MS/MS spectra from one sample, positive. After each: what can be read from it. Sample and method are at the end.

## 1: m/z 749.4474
453.3362=1000 = C30H45O3+
435.3270=738 = C30H43O2+
85.0290=616 = C4H5O2+
407.3326=458 = C29H43O+
129.0549=354 = C6H9O3+
147.0652=274 = C6H11O4+
115.0391=264 = C5H7O3+
205.1591=222 = C14H21O+
201.1641=221 = C15H21+
189.1640=197 = C14H21+
395.2946=195 = C27H39O2+
203.1796=188 = C15H23+
279.1074=179 = C11H19O8+
225.0762=175 = C11H13O5+
97.0289=171 = C5H5O2+
261.0968=165 = C11H17O7+
177.1637=155 = C13H21+
389.3192=143 = C29H41+
175.1484=142 = C13H19+
287.1998=134 = C19H27O2+
187.1488=124 = C14H19+
133.0499=119 = C5H9O4+
241.1956=114 = C18H25+
423.3254=112 = C29H43O2+
71.0498=107 = C4H7O+
215.1797=105 = C16H23+
173.1333=100 = C13H17+
207.1752=100 = C14H23O+
213.1632=96 = C16H21+
95.0859=90 = C7H11+
111.0447=87 = C6H7O2+
159.0650=86 = C7H11O4+
243.0857=86 = C11H15O6+
163.1478=84 = C12H19+
247.1682=84
409.3444=79
Call: C41H65O12+; most likely C41H64O12 as [M+H]+. No structure assigned. Class: Prenol lipids. Retention time: 383 s.

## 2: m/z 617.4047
435.3253=1000 = C30H43O2+
453.3370=756 = C30H45O3+
201.1640=565 = C15H21+
85.0290=510 = C4H5O2+
203.1794=470 = C15H23+
189.1637=390 = C14H21+
407.3304=353 = C29H43O+
205.1589=339 = C14H21O+
175.1479=294 = C13H19+
247.1706=290 = C16H23O2+
129.0549=287 = C6H9O3+
177.1641=278 = C13H21+
187.1488=261 = C14H19+
149.1327=252 = C11H17+
109.1016=238 = C8H13+
71.0499=224 = C4H7O+
173.1326=214 = C13H17+
95.0861=209 = C7H11+
161.1327=192 = C12H17+
389.3191=188 = C29H41+
163.1481=183 = C12H19+
207.1744=179 = C14H23O+
203.0333=174 = C11H7O4+
191.1792=166 = C14H23+
199.1485=166 = C15H19+
147.1170=148 = C11H15+
95.0497=136 = C6H7O+
249.1489=135 = C15H21O3+
327.2311=133 = C22H31O2+
395.2945=127 = C27H39O2+
259.1701=125 = C17H23O2+
145.1014=121 = C11H13+
241.1949=120 = C18H25+
111.0809=120 = C7H11O+
159.1170=114 = C12H15+
135.1169=111 = C10H15+
Call: The ion is C36H57O8+. Class: Prenol lipids. Retention time: 384 s.

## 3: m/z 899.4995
453.3365=1000 = C30H45O3+
435.3256=808 = C30H43O2+
279.1074=566 = C11H19O8+
85.0291=521 = C4H5O2+
115.0393=450 = C5H7O3+
129.0547=430 = C6H9O3+
149.0447=357 = C5H9O5+
147.0654=325 = C6H11O4+
133.0494=294 = C5H9O4+
407.3304=291 = C29H43O+
243.0857=241 = C11H15O6+
225.0761=233 = C11H13O5+
97.0289=231 = C5H5O2+
203.1803=214 = C15H23+
205.1587=212 = C14H21O+
201.1638=173 = C15H21+
103.0393=163 = C4H7O3+
261.0970=159 = C11H17O7+
471.3507=154
189.1640=154 = C14H21+
149.1321=140 = C11H17+
111.0444=121 = C6H7O2+
109.1013=117 = C8H13+
247.1692=111 = C16H23O2+
423.3260=106 = C29H43O2+
395.2944=104 = C27H39O2+
69.0342=103 = C4H5O+
71.0499=90 = C4H7O+
73.0291=88 = C3H5O2+
207.1740=86 = C14H23O+
213.1643=83 = C16H21+
389.3204=82 = C29H41+
173.1329=80 = C13H17+
175.1483=79 = C13H19+
187.1482=79 = C14H19+
249.1486=72 = C15H21O3+
Call: The ion is C46H75O17+. Class: Prenol lipids. Retention time: 385 s.

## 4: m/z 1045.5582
437.3414=1000 = C30H45O2+
455.3521=570 = C30H47O3+
85.0289=329 = C4H5O2+
279.1074=327 = C11H19O8+
409.3464=289 = C29H45O+
129.0548=258 = C6H9O3+
115.0392=206 = C5H7O3+
203.1795=191 = C15H23+
133.0497=185 = C5H9O4+
147.0652=167 = C6H11O4+
97.0288=166 = C5H5O2+
225.0757=151 = C11H13O5+
243.0864=129 = C11H15O6+
189.1638=118 = C14H21+
391.3355=117 = C29H43+
207.1743=102 = C14H23O+
149.1326=96 = C11H17+
201.1638=94 = C15H21+
149.0446=90 = C5H9O5+
425.3411=90 = C29H45O2+
177.1638=89 = C13H21+
215.1793=84 = C16H23+
111.0444=83 = C6H7O2+
261.0970=80 = C11H17O7+
397.3096=76 = C27H41O2+
247.1689=64 = C16H23O2+
265.0919=64 = C10H17O8+
111.0807=62 = C7H11O+
103.0393=57 = C4H7O3+
309.1172=54 = C12H21O9+
109.1013=52 = C8H13+
145.0495=50 = C6H9O4+
83.0497=48 = C5H7O+
191.1793=48 = C14H23+
73.0291=43 = C3H5O2+
249.1842=43 = C16H25O2+
Call: The ion is C52H85O21+. Class: Prenol lipids. Retention time: 392 s.

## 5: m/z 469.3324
423.3256=1000 = C29H43O2+ (loss of CH2O2)
189.1639=825 = C14H21+
235.1694=555
187.1483=504 = C14H19+
161.1325=325 = C12H17+
203.1794=294 = C15H23+
247.1693=294 = C16H23O2+
201.1638=244 = C15H21+
95.0861=213 = C7H11+
175.1483=205 = C13H19+
177.1639=186 = C13H21+
233.1522=182
469.3298=176 = C30H45O4+ precursor
121.1015=158 = C9H13+
221.1541=156
405.3160=154 = C29H41O+ (loss of CH2O2 + H2O)
119.0858=139 = C9H11+
147.1169=125 = C11H15+
149.1326=118 = C11H17+
123.1171=116 = C9H15+
451.3200=116 = C30H43O3+ (loss of H2O)
173.1327=112 = C13H17+
133.1015=112 = C10H13+
163.1481=110 = C12H19+
109.1016=102 = C8H13+
217.1590=96 = C15H21O+
159.1169=93 = C12H15+
207.1744=78 = C14H23O+
191.1790=75 = C14H23+
81.0706=68 = C6H9+
107.0858=63 = C8H11+
215.1791=62 = C16H23+
135.1163=62 = C10H15+
139.0754=56
433.3102=55 = C30H41O2+ (loss of 2 H2O)
213.1640=55 = C16H21+
Call: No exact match. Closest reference: Hederagenin, CC1(C)CCC2(C(=O)O)CCC3(C)C(=CCC4C5(C)CCC(O)C(C)(CO)C5CCC43C)C2C1 ([M+H]+ 473.3625), shifted by -4.0313 (-H4). Ion C30H45O4+, neutral C30H44O4. The formula is firmer than the structure. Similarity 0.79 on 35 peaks. Retention time: 394 s.

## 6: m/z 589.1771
163.0390=1000 = C9H7O3+
295.0814=623 = C14H15O7+
277.0708=250 = C14H13O6+
427.1238=119 = C19H23O11+
97.0289=65 = C5H5O2+
259.0599=57 = C14H11O5+
115.0392=45 = C5H7O3+
217.0497=43 = C12H9O4+
589.1785=35 = C25H33O16+ precursor
457.1335=29
325.0928=19
85.0294=17
133.0500=14
184.0741=13
231.0656=12
241.0497=11
145.0495=10
Call: The ion is C25H33O16+. Retention time: 409 s.

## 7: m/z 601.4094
437.3418=1000 = C30H45O2+
203.1795=741 = C15H23+
109.1016=433 = C8H13+
201.1638=358 = C15H21+
177.1638=260 = C13H21+
343.2628=238 = C23H35O2+
203.0340=235 = C11H7O4+
189.1638=233 = C14H21+
85.0290=225 = C4H5O2+
95.0861=180 = C7H11+
175.1481=167 = C13H19+
247.1693=131 = C16H23O2+
129.0547=129 = C6H9O3+
409.3472=116 = C29H45O+
215.1800=113 = C16H23+
191.1794=107 = C14H23+
391.3351=107 = C29H43+
121.1015=99 = C9H13+
71.0499=97 = C4H7O+
133.1013=90 = C10H13+
149.1325=89 = C11H17+
119.0855=82 = C9H11+
329.2486=79 = C22H33O2+
173.1325=76 = C13H17+
107.0860=76 = C8H11+
207.1747=73 = C14H23O+
187.1486=71 = C14H19+
161.1325=70 = C12H17+
235.1692=67 = C15H23O2+
261.1846=64 = C17H25O2+
163.1486=62 = C12H19+
249.1842=55 = C16H25O2+
217.1952=55 = C16H25+
147.1167=54 = C11H15+
455.3531=49 = C30H47O3+
213.1638=45 = C16H21+
Call: The ion is C36H57O7+. Class: Prenol lipids. Retention time: 413 s.
Chance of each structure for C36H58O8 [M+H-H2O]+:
- CC1OC(OC2CCC3(C)C(CCC4(C)C3CC=C3C5CC(C)(C)CCC5(C(=O)O)CCC34C)C2(C)CO)C(O)C(O)C1O: 0.09
- CC1OC(OC(=O)C23CCC(C)(C)CC2C2=CCC4C5(C)CCC(O)C(C)(CO)C5CCC4(C)C2(C)CC3)C(O)C(O)C1O (in silico): 0.03
- not listed: 0.88

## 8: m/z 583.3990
583.3999=1000 = C36H55O6+ precursor
409.3463=727 = C29H45O+
203.1796=692 = C15H23+
189.1638=432 = C14H21+
201.1638=177 = C15H21+
177.1640=162 = C13H21+
203.0340=159 = C11H7O4+
175.1482=157 = C13H19+
187.1481=153 = C14H19+
149.1328=140 = C11H17+
191.1793=132 = C14H23+
111.0445=126 = C6H7O2+
83.0497=122 = C5H7O+
205.1591=116 = C14H21O+
437.3401=115 = C30H45O2+
161.1323=115 = C12H17+
113.0600=112 = C6H9O2+
95.0859=112 = C7H11+
351.3054=109 = C26H39+
163.1487=98 = C12H19+
109.1016=97 = C8H13+
147.1171=94 = C11H15+
159.1161=73 = C12H15+
213.1640=72 = C16H21+
119.0857=70 = C9H11+
133.1014=69 = C10H13+
135.1169=63 = C10H15+
391.3353=60 = C29H43+
215.1794=58 = C16H23+
173.1328=51 = C13H17+
129.0547=50 = C6H9O3+
159.0656=49 = C7H11O4+
537.3937=48 = C35H53O4+ (loss of CH2O2)
205.1957=47 = C15H25+
85.0290=47 = C4H5O2+
121.1015=47 = C9H13+
Call: Ion formula probably C36H55O6+. Class: Prenol lipids. Retention time: 413 s.

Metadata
Sample origin: Anemone
Acquired on: Orbitrap Fusion
Material: flower
Setting: botanical garden, adult live plants
Project: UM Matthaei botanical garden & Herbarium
Keywords: Plant peptides
